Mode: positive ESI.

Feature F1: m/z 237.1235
[121.076, 10](C7H9N2+)  [136.076, 21](C8H10NO+)  [154.086, 13](C8H12NO2+ (loss of C4H5NO))  [175.122, 5]  [177.103, 10](C10H13N2O+ (loss of C2H4O2))  [187.050, 6]  [187.086, 4]  [191.118, 5](C11H15N2O+ (loss of CH2O2))  [192.101, 4]  [201.101, 5]  [205.061, 6]  [205.097, 39](C11H13N2O2+ (loss of CH4O))  [205.133, 4]  [219.079, 7]  [219.113, 18](C12H15N2O2+ (loss of H2O))  [220.096, 11](C12H14NO3+ (loss of NH3))  [220.967, 4]  [237.123, 100](C12H17N2O3+ (precursor))
ID: Ion formula C12H17N2O3+; adduct and structure open. (p = 0.98). Retention time: 1.5 min.

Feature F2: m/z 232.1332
[84.045, 2](C4H6NO+)  [111.080, 3](C7H11O+)  [112.076, 3](C6H10NO+)  [113.060, 2](C6H9O2+)  [124.075, 2]  [126.054, 2](C6H8NO2+)  [132.066, 1]  [141.055, 2]  [174.127, 3](C12H16N+ (loss of C2H2O2))  [186.128, 15](C13H16N+ (loss of CH2O2))  [186.850, 2]  [188.144, 3](C13H18N+ (loss of CO2))  [204.102, 3](C12H14NO2+ (loss of C2H4))  [214.121, 4]  [214.158, 2]  [218.873, 3]  [218.899, 4]  [232.133, 100](C14H18NO2+ (precursor))
ID: Ion formula C14H18NO2+; adduct and structure open. (p = 0.98). Retention time: 2.1 min.

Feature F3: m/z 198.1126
[120.045, 6](C7H6NO+ (loss of C3H10O2))  [122.060, 4](C7H8NO+ (loss of C3H8O2))  [123.068, 9]  [151.063, 22](C8H9NO2+•)  [166.086, 100](C9H12NO2+ (loss of CH4O))  [198.112, 6](C10H16NO3+ (precursor))
ID: C10H16NO3+; most likely C10H15NO3 as [M+H]+. No structure assigned. (p = 0.98). Retention time: 1.3 min.

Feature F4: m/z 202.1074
[59.050, 27](C3H7O+)  [72.045, 23](C3H6NO+)  [83.050, 99](C5H7O+)  [84.045, 51](C4H6NO+)  [86.060, 28](C4H8NO+)  [95.061, 44]  [98.060, 36](C5H8NO+)  [99.044, 28](C5H7O2+)  [110.060, 44](C6H8NO+ (loss of C3H8O3))  [111.045, 62](C6H7O2+ (loss of C3H9NO2))  [111.055, 88]  [124.076, 25](C7H10NO+ (loss of C2H6O3))  [126.055, 30](C6H8NO2+ (loss of C3H8O2))  [128.071, 100](C6H10NO2+ (loss of C3H6O2))  [140.070, 21](C7H10NO2+ (loss of C2H6O2))  [152.071, 22](C8H10NO2+ (loss of CH6O2))  [170.081, 27](C8H12NO3+ (loss of CH4O))  [202.106, 30](C9H16NO4+ (precursor))
ID: Ion formula C9H16NO4+; adduct and structure open. (p = 1.00). Retention time: 1.7 min.

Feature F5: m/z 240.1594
[84.081, 4](C5H10N+)  [96.081, 4](C6H10N+)  [126.092, 3](C7H12NO+)  [128.071, 3](C6H10NO2+)  [138.055, 3](C7H8NO2+)  [142.086, 9](C7H12NO2+ (loss of C6H10O))  [152.070, 3](C8H10NO2+ (loss of C5H12O))  [180.066, 3]  [180.102, 12](C10H14NO2+ (loss of C3H8O))  [182.153, 3]  [190.087, 3]  [194.081, 7]  [194.154, 3](C12H20NO+ (loss of CH2O2))  [204.138, 13](C13H18NO+ (loss of 2 H2O))  [222.075, 7]  [222.112, 5]  [222.149, 14](C13H20NO2+ (loss of H2O))  [240.159, 100](C13H22NO3+ (precursor))
ID: Ion formula C13H22NO3+; adduct and structure open. (p = 0.98). Retention time: 1.4 min.

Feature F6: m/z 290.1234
[84.045, 8](C4H6NO+)  [96.045, 8](C5H6NO+)  [98.061, 8](C5H8NO+)  [109.029, 4](C6H5O2+)  [126.055, 20](C6H8NO2+)  [138.055, 100](C7H8NO2+)  [144.066, 23](C6H10NO3+)  [168.066, 11](C8H10NO3+)  [186.076, 5](C8H12NO4+)
ID: Ion formula C12H20NO7+; adduct and structure open. (p = 1.00). Retention time: 1.9 min.

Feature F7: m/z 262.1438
[104.071, 1](C4H10NO2+)  [128.088, 1]  [130.065, 5](C9H8N+)  [135.068, 1](C8H9NO+•)  [158.060, 2](C10H8NO+)  [159.068, 4](C10H9NO+•)  [172.075, 1]  [190.087, 1](C11H12NO2+ (loss of C4H8O))  [202.087, 3](C12H12NO2+ (loss of C3H8O))  [202.123, 2](C13H16NO+ (loss of C2H4O2))  [215.984, 3]  [216.102, 2](C13H14NO2+ (loss of C2H6O))  [216.139, 1](C14H18NO+ (loss of CH2O2))  [218.118, 2](C13H16NO2+ (loss of C2H4O))  [225.164, 1]  [244.097, 1]  [244.134, 5](C15H18NO2+ (loss of H2O))  [262.144, 100](C15H20NO3+ (precursor))
ID: Ion formula C15H20NO3+; adduct and structure open. (p = 0.98). Retention time: 1.4 min.

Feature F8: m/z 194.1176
[58.066, 3](C3H8N+)  [120.081, 3](C8H10N+ (loss of C3H6O2))  [121.089, 5](C8H11N+•)  [124.076, 3](C7H10NO+ (loss of C4H6O))  [134.097, 10](C9H12N+ (loss of C2H4O2))  [135.044, 13](C8H7O2+ (loss of C3H9N))  [148.039, 3]  [148.076, 4](C9H10NO+ (loss of C2H6O))  [152.070, 2](C8H10NO2+ (loss of C3H6))  [162.077, 5]  [162.091, 37](C10H12NO+ (loss of CH4O))  [163.061, 7]  [166.086, 7](C9H12NO2+ (loss of C2H4))  [176.070, 3]  [176.107, 7](C11H14NO+ (loss of H2O))  [176.143, 4]  [181.072, 7]  [194.118, 100](C11H16NO2+ (precursor))
ID: Ion formula C11H16NO2+; adduct and structure open. (p = 0.99). Retention time: 1.7 min.

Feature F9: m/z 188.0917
[82.029, 6](C4H4NO+)  [86.061, 29](C4H8NO+)  [96.045, 22](C5H6NO+ (loss of C3H8O3))  [114.055, 43](C5H8NO2+ (loss of C3H6O2))  [128.071, 100](C6H10NO2+ (loss of C2H4O2))  [146.081, 76](C6H12NO3+ (loss of C2H2O))  [156.065, 29](C7H10NO3+ (loss of CH4O))  [188.092, 7](C8H14NO4+ (precursor))
ID: Ion formula C8H14NO4+; adduct and structure open. (p = 1.00). Retention time: 2.1 min.

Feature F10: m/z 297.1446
[74.097, 10](C4H12N+)  [110.060, 6](C6H8NO+)  [135.081, 6](C9H11O+)  [147.080, 7](C10H11O+)  [151.087, 11](C8H11N2O+)  [190.086, 6](C11H12NO2+)  [223.108, 12](C11H15N2O3+ (loss of C3H6O2))  [235.144, 10](C13H19N2O2+ (loss of CH2O3))  [237.087, 6](C11H13N2O4+ (loss of C3H8O))  [247.109, 8](C13H15N2O3+ (loss of CH6O2))  [251.103, 15](C12H15N2O4+ (loss of C2H6O))  [251.139, 7](C13H19N2O3+ (loss of CH2O2))  [261.123, 27](C14H17N2O3+ (loss of 2 H2O))  [265.083, 7]  [265.119, 10](C13H17N2O4+ (loss of CH4O))  [279.098, 21]  [279.134, 30](C14H19N2O4+ (loss of H2O))  [297.146, 100](C14H21N2O5+ (precursor))
ID: Ion formula C14H21N2O5+; adduct and structure open. (p = 0.99). Retention time: 1.5 min.

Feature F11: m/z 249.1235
[203.119, 9](C12H15N2O+ (loss of CH2O2))  [216.089, 10](C12H12N2O2+•)  [231.113, 100](C13H15N2O2+ (loss of H2O))  [249.124, 38](C13H17N2O3+ (precursor))
ID: Ion formula C13H17N2O3+; adduct and structure open. (p = 1.00). Retention time: 1.9 min.

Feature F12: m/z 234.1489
[58.066, 5](C3H8N+)  [59.050, 3](C3H7O+)  [73.065, 2](C4H9O+)  [87.045, 12](C4H7O2+)  [110.060, 5](C6H8NO+)  [124.076, 2](C7H10NO+)  [129.070, 4](C10H9+)  [142.086, 5](C7H12NO2+ (loss of C7H8))  [144.066, 3]  [152.071, 5](C8H10NO2+ (loss of C6H10))  [157.065, 3](C11H9O+ (loss of C3H11NO))  [174.127, 3]  [184.097, 3]  [202.123, 3](C13H16NO+ (loss of CH4O))  [216.101, 2]  [216.139, 2](C14H18NO+ (loss of H2O))  [219.848, 4]  [234.149, 100](C14H20NO2+ (precursor))
ID: Ion formula C14H20NO2+; adduct and structure open. (p = 0.94). Retention time: 1.8 min.

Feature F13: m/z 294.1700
[74.097, 1](C4H12N+)  [96.081, 3](C6H10N+)  [164.071, 1](C9H10NO2+)  [178.159, 2](C12H20N+)  [194.117, 2]  [202.086, 2]  [216.102, 2](C13H14NO2+ (loss of C3H10O2))  [220.133, 2](C13H18NO2+ (loss of C3H6O2))  [230.154, 2](C15H20NO+ (loss of CH2O2 + H2O))  [234.114, 2](C13H16NO3+ (loss of C3H8O))  [234.148, 1]  [248.092, 2]  [248.166, 4](C15H22NO2+ (loss of CH2O2))  [276.088, 2]  [276.125, 3]  [276.160, 7](C16H22NO3+ (loss of H2O))  [276.196, 1]  [294.170, 100](C16H24NO4+ (precursor))
ID: Ion formula C16H24NO4+; adduct and structure open. (p = 0.95). Retention time: 1.7 min.

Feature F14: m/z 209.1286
[107.085, 5](C8H11+)  [110.060, 8](C6H8NO+ (loss of C5H9NO))  [121.065, 3](C8H9O+ (loss of C3H8N2O))  [148.112, 5](C10H14N+ (loss of CH3NO2))  [149.096, 4](C10H13O+ (loss of CH4N2O))  [162.078, 4]  [163.075, 5](C10H11O2+ (loss of CH6N2))  [164.070, 3](C9H10NO2+ (loss of C2H7N))  [165.066, 6](C8H9N2O2+ (loss of C3H8))  [167.082, 6](C8H11N2O2+ (loss of C3H6))  [176.094, 6]  [177.102, 3](C10H13N2O+ (loss of CH4O))  [181.099, 3]  [191.118, 70](C11H15N2O+ (loss of H2O))  [209.128, 100](C11H17N2O2+ (precursor))
ID: Ion formula C11H17N2O2+; adduct and structure open. (p = 0.99). Retention time: 1.5 min.

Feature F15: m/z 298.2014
[74.097, 19](C4H12N+)  [80.050, 11](C5H6N+)  [83.086, 12](C6H11+)  [88.040, 7](C3H6NO2+)  [93.071, 5](C7H9+)  [95.086, 11](C7H11+)  [110.060, 5](C6H8NO+)  [126.055, 44](C6H8NO2+)  [137.096, 16](C9H13O+)  [152.071, 5](C8H10NO2+)  [168.102, 29](C9H14NO2+)  [186.113, 61](C9H16NO3+)  [193.159, 6](C13H21O+)  [220.170, 11](C14H22NO+ (loss of C2H6O3))  [280.082, 8]  [280.120, 8]  [280.190, 35]  [298.202, 100](C16H28NO4+ (precursor))
ID: Ion formula C16H28NO4+; adduct and structure open. (p = 1.00). Retention time: 1.4 min.

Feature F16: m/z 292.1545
[74.097, 4](C4H12N+)  [84.081, 2](C5H10N+)  [96.081, 4](C6H10N+)  [111.045, 2](C6H7O2+)  [136.076, 2](C8H10NO+)  [148.076, 2](C9H10NO+)  [174.092, 2](C11H12NO+)  [206.119, 2](C12H16NO2+ (loss of C4H6O2))  [218.116, 2]  [224.753, 2]  [246.150, 2](C15H20NO2+ (loss of CH2O2))  [247.106, 2]  [274.110, 3]  [274.144, 9](C16H20NO3+ (loss of H2O))  [274.175, 2]  [275.104, 2]  [275.140, 3]  [292.154, 100](C16H22NO4+ (precursor))
ID: Ion formula C16H22NO4+; adduct and structure open. (p = 0.98). Retention time: 1.5 min.

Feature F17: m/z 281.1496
[124.076, 12](C7H10NO+)  [147.081, 5](C10H11O+)  [175.076, 8](C11H11O2+)  [176.107, 6](C11H14NO+)  [189.102, 8](C11H13N2O+ (loss of C3H8O3))  [192.101, 6]  [203.118, 6](C12H15N2O+ (loss of C2H6O3))  [218.081, 7](C12H12NO3+ (loss of C2H9NO))  [219.271, 9]  [221.094, 6](C11H13N2O3+ (loss of C3H8O))  [231.113, 8](C13H15N2O2+ (loss of CH6O2))  [235.108, 7](C12H15N2O3+ (loss of C2H6O))  [235.144, 7](C13H19N2O2+ (loss of CH2O2))  [249.123, 9](C13H17N2O3+ (loss of CH4O))  [263.104, 14]  [263.139, 47](C14H19N2O3+ (loss of H2O))  [264.087, 6]  [281.150, 100](C14H21N2O4+ (precursor))
ID: Tentative composition C14H21N2O4+. (p = 0.82). Retention time: 2.1 min.

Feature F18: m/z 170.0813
[82.066, 31](C5H8N+ (loss of C3H4O3))  [83.049, 8](C5H7O+ (loss of C3H5NO2))  [92.050, 10](C6H6N+ (loss of C2H6O3))  [93.058, 10]  [96.045, 6](C5H6NO+ (loss of C3H6O2))  [96.081, 6](C6H10N+ (loss of C2H2O3))  [98.060, 9](C5H8NO+ (loss of C3H4O2))  [110.060, 51](C6H8NO+ (loss of C2H4O2))  [111.044, 17](C6H7O2+ (loss of C2H5NO))  [124.075, 8](C7H10NO+ (loss of CH2O2))  [125.060, 5](C7H9O2+ (loss of CH3NO))  [128.071, 20](C6H10NO2+ (loss of C2H2O))  [128.951, 14]  [138.055, 100](C7H8NO2+ (loss of CH4O))  [146.962, 10]  [152.071, 11](C8H10NO2+ (loss of H2O))  [156.065, 18](C7H10NO3+ (loss of CH2))  [170.081, 58](C8H12NO3+ (precursor))
ID: Ion formula C8H12NO3+; adduct and structure open. (p = 1.00). Retention time: 1.4 min.

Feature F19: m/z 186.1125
[55.055, 5](C4H7+)  [69.070, 4](C5H9+)  [81.070, 5](C6H9+)  [85.065, 18](C5H9O+)  [93.070, 10](C7H9+ (loss of C2H7NO3))  [111.081, 82](C7H11O+ (loss of C2H5NO2))  [113.060, 12](C6H9O2+ (loss of C3H7NO))  [126.055, 8](C6H8NO2+ (loss of C3H8O))  [126.091, 12](C7H12NO+ (loss of C2H4O2))  [137.060, 30](C8H9O2+ (loss of CH7NO))  [155.070, 15](C8H11O3+ (loss of CH5N))  [168.066, 4]  [168.102, 100](C9H14NO2+ (loss of H2O))  [186.113, 81](C9H16NO3+ (precursor))
ID: Ion formula C9H16NO3+; adduct and structure open. (p = 1.00). Retention time: 1.8 min.

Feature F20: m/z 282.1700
[74.097, 5](C4H12N+)  [119.085, 2](C9H11+)  [178.087, 2](C10H12NO2+)  [190.086, 2]  [190.123, 2](C12H16NO+ (loss of C3H8O3))  [192.102, 3](C11H14NO2+ (loss of C4H10O2))  [194.117, 2]  [208.096, 3]  [208.133, 6](C12H18NO2+ (loss of C3H6O2))  [218.081, 2]  [222.075, 2]  [222.149, 4](C13H20NO2+ (loss of C2H4O2))  [236.090, 2]  [236.164, 2]  [264.088, 3]  [264.125, 3]  [264.159, 3]  [282.172, 100](C15H24NO4+ (precursor))
ID: C15H24NO4+; most likely C15H23NO4 as [M+H]+. No structure assigned. (p = 0.90). Retention time: 1.6 min.
Ranked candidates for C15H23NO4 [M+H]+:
- ethyl 4-[bis(2-hydroxypropyl)amino]benzoate, CCOC(=O)c1ccc(N(CC(C)O)CC(C)O)cc1 (0.18)
- 11-azaartemisinin, CC1CCC2C(C)C(O)=NC3OC4(C)CCC1C32OO4 (0.06)
- CC1CCC2CC(=O)N(C)C3OC4(C)CCC1C23OO4 (0.04)
- other (0.72)

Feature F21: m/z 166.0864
[82.029, 8](C4H4NO+ (loss of C5H8O))  [93.058, 2]  [106.065, 2](C7H8N+ (loss of C2H4O2))  [108.045, 3](C6H6NO+ (loss of C3H6O))  [110.061, 1](C6H8NO+ (loss of C3H4O))  [120.044, 12](C7H6NO+ (loss of C2H6O))  [120.081, 6](C8H10N+ (loss of CH2O2))  [122.060, 7](C7H8NO+ (loss of C2H4O))  [123.068, 11](C7H9NO+•)  [124.076, 2](C7H10NO+ (loss of C2H2O))  [134.060, 5](C8H8NO+ (loss of CH4O))  [138.091, 8](C8H12NO+ (loss of CO))  [140.070, 2](C7H10NO2+ (loss of C2H2))  [142.967, 2]  [148.039, 8]  [148.075, 3](C9H10NO+ (loss of H2O))  [151.063, 24](C8H9NO2+•)  [166.086, 100](C9H12NO2+ (precursor))
ID: Ion formula C9H12NO2+; adduct and structure open. (p = 1.00). Retention time: 1.3 min.

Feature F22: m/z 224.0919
[106.065, 12](C7H8N+)  [134.060, 19](C8H8NO+ (loss of C3H6O3))  [150.054, 11](C8H8NO2+ (loss of C3H6O2))  [150.091, 7](C9H12NO+ (loss of C2H2O3))  [152.071, 100](C8H10NO2+ (loss of C3H4O2))  [155.975, 10]  [164.070, 9](C9H10NO2+ (loss of C2H4O2))  [177.956, 7]  [178.086, 13](C10H12NO2+ (loss of CH2O2))  [180.065, 95](C9H10NO3+ (loss of C2H4O))  [188.107, 7]  [192.029, 6]  [200.923, 5]  [200.973, 7]  [206.081, 11]  [206.117, 10]  [209.089, 9]  [224.092, 20](C11H14NO4+ (precursor))
ID: Ion formula C11H14NO4+; adduct and structure open. (p = 1.00). Retention time: 1.3 min.

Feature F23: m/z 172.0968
[55.055, 6](C4H7+)  [57.034, 7](C3H5O+)  [60.045, 7](C2H6NO+)  [69.034, 17](C4H5O+)  [85.065, 18](C5H9O+ (loss of C3H5NO2))  [89.941, 7]  [95.050, 10](C6H7O+ (loss of C2H7NO2))  [96.045, 100](C5H6NO+ (loss of C3H8O2))  [98.060, 12](C5H8NO+ (loss of C3H6O2))  [107.951, 7]  [110.060, 13](C6H8NO+ (loss of C2H6O2))  [112.076, 20](C6H10NO+ (loss of C2H4O2))  [113.060, 63](C6H9O2+ (loss of C2H5NO))  [130.967, 9]  [148.977, 27]  [149.940, 10]  [154.086, 27](C8H12NO2+ (loss of H2O))  [172.097, 81](C8H14NO3+ (precursor))
ID: Ion formula C8H14NO3+; adduct and structure open. (p = 0.99). Retention time: 1.6 min.

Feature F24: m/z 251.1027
[59.050, 3](C3H7O+)  [131.086, 4](C10H11+)  [138.055, 4](C7H8NO2+)  [159.080, 4](C11H11O+ (loss of CH4N2O3))  [162.091, 4](C10H12NO+ (loss of C2H3NO3))  [177.104, 4]  [189.139, 5]  [190.086, 7](C11H12NO2+ (loss of CH3NO2))  [191.083, 5]  [205.097, 7](C11H13N2O2+ (loss of CH2O2))  [206.081, 3](C11H12NO3+ (loss of CH3NO))  [207.113, 4](C11H15N2O2+ (loss of CO2))  [215.082, 5](C12H11N2O2+ (loss of 2 H2O))  [219.113, 11]  [223.108, 5](C11H15N2O3+ (loss of CO))  [233.092, 37](C12H13N2O3+ (loss of H2O))  [233.129, 22]  [251.103, 100](C12H15N2O4+ (precursor))
ID: Ion formula C12H15N2O4+; adduct and structure open. (p = 0.98). Retention time: 1.5 min.

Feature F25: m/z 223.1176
[59.050, 52](C3H7O+)  [87.045, 10](C4H7O2+)  [89.060, 8](C4H9O2+)  [117.055, 100](C5H9O3+)
ID: C9H19O6+; most likely C9H18O6 as [M+H]+. No structure assigned. (p = 0.96). Retention time: 2.1 min.
Ranked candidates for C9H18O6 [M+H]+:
- methyl 2-[2-[2-(2-hydroxyethoxy)ethoxy]ethoxy]acetate, COC(=O)COCCOCCOCCO (0.22)
- 2-[2-(2-hydroxyethoxy)ethoxy]ethyl 2-methoxyacetate, COCC(=O)OCCOCCOCCO (0.12)
- other (0.66)

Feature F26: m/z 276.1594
[74.097, 2](C4H12N+)  [98.060, 1](C5H8NO+)  [110.060, 1](C6H8NO+)  [122.097, 1](C8H12N+)  [140.070, 2](C7H10NO2+)  [146.096, 3](C10H12N+)  [152.071, 3](C8H10NO2+)  [160.076, 1](C10H10NO+)  [170.082, 2](C8H12NO3+)  [188.106, 2](C12H14NO+ (loss of C4H8O2))  [198.128, 3](C14H16N+ (loss of C2H6O3))  [202.124, 2](C13H16NO+ (loss of C3H6O2))  [206.118, 4](C12H16NO2+ (loss of C4H6O))  [216.103, 2](C13H14NO2+ (loss of C3H8O))  [216.139, 1](C14H18NO+ (loss of C2H4O2))  [221.748, 3]  [258.150, 4](C16H20NO2+ (loss of H2O))  [276.160, 100](C16H22NO3+ (precursor))
ID: Ion formula C16H22NO3+; adduct and structure open. (p = 0.98). Retention time: 1.7 min.

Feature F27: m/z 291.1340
[131.086, 3](C10H11+)  [136.076, 3](C8H10NO+)  [148.076, 3](C9H10NO+)  [157.101, 3](C12H13+)  [173.096, 3](C12H13O+)  [175.075, 3](C11H11O2+)  [200.107, 3](C13H14NO+ (loss of C2H5NO3))  [228.102, 8](C14H14NO2+ (loss of CH5NO2))  [231.112, 10]  [245.129, 11](C14H17N2O2+ (loss of CH2O2))  [246.112, 9](C14H16NO3+ (loss of CH3NO))  [247.145, 3](C14H19N2O2+ (loss of CO2))  [259.108, 5](C14H15N2O3+ (loss of CH4O))  [263.139, 4](C14H19N2O3+ (loss of CO))  [273.085, 3]  [273.123, 10]  [274.106, 6]  [291.134, 100](C15H19N2O4+ (precursor))
ID: Ion formula C15H19N2O4+; adduct and structure open. (p = 0.98). Retention time: 2.0 min.

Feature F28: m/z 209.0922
[93.070, 2](C7H9+)  [107.086, 2](C8H11+)  [121.065, 3](C8H9O+ (loss of C2H4N2O2))  [124.076, 2](C7H10NO+ (loss of C3H3NO2))  [149.060, 3](C9H9O2+ (loss of CH4N2O))  [149.096, 5]  [163.074, 2]  [163.087, 3](C9H11N2O+ (loss of CH2O2))  [163.111, 2]  [164.071, 2](C9H10NO2+ (loss of CH3NO))  [165.067, 2](C8H9N2O2+ (loss of C2H4O))  [165.103, 2](C9H13N2O+ (loss of CO2))  [177.102, 2]  [181.099, 2]  [186.060, 2]  [191.082, 23](C10H11N2O2+ (loss of H2O))  [191.119, 3]  [209.092, 100](C10H13N2O3+ (precursor))
ID: Ion formula C10H13N2O3+; adduct and structure open. (p = 1.00). Retention time: 1.3 min.
Ranked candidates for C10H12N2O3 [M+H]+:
- Allobarbital, C=CCC1(CC=C)C(=O)NC(=O)NC1=O (0.37)
- other (0.63)

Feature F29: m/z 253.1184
[60.045, 12](C2H6NO+)  [120.081, 18](C8H10N+)  [124.076, 6](C7H10NO+)  [162.092, 5](C10H12NO+ (loss of C2H5NO3))  [166.086, 14](C9H12NO2+ (loss of C3H5NO2))  [175.087, 10](C10H11N2O+ (loss of C2H6O3))  [190.087, 6](C11H12NO2+ (loss of CH5NO2))  [193.098, 9](C10H13N2O2+ (loss of C2H4O2))  [203.081, 16]  [207.113, 12](C11H15N2O2+ (loss of CH2O2))  [208.098, 6](C11H14NO3+ (loss of CH3NO))  [211.902, 5]  [221.092, 37](C11H13N2O3+ (loss of CH4O))  [221.128, 8]  [235.108, 29](C12H15N2O3+ (loss of H2O))  [235.141, 6]  [236.091, 7]  [253.119, 100](C12H17N2O4+ (precursor))
ID: C12H17N2O4+; most likely C12H16N2O4 as [M+H]+. No structure assigned. (p = 0.92). Retention time: 1.4 min.

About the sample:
Source given for the study: environmental samples
Mass spectrometer: Q Exactive
Sample metadata: method: LC-MS/MS positive mode, Q Exactive
Dataset: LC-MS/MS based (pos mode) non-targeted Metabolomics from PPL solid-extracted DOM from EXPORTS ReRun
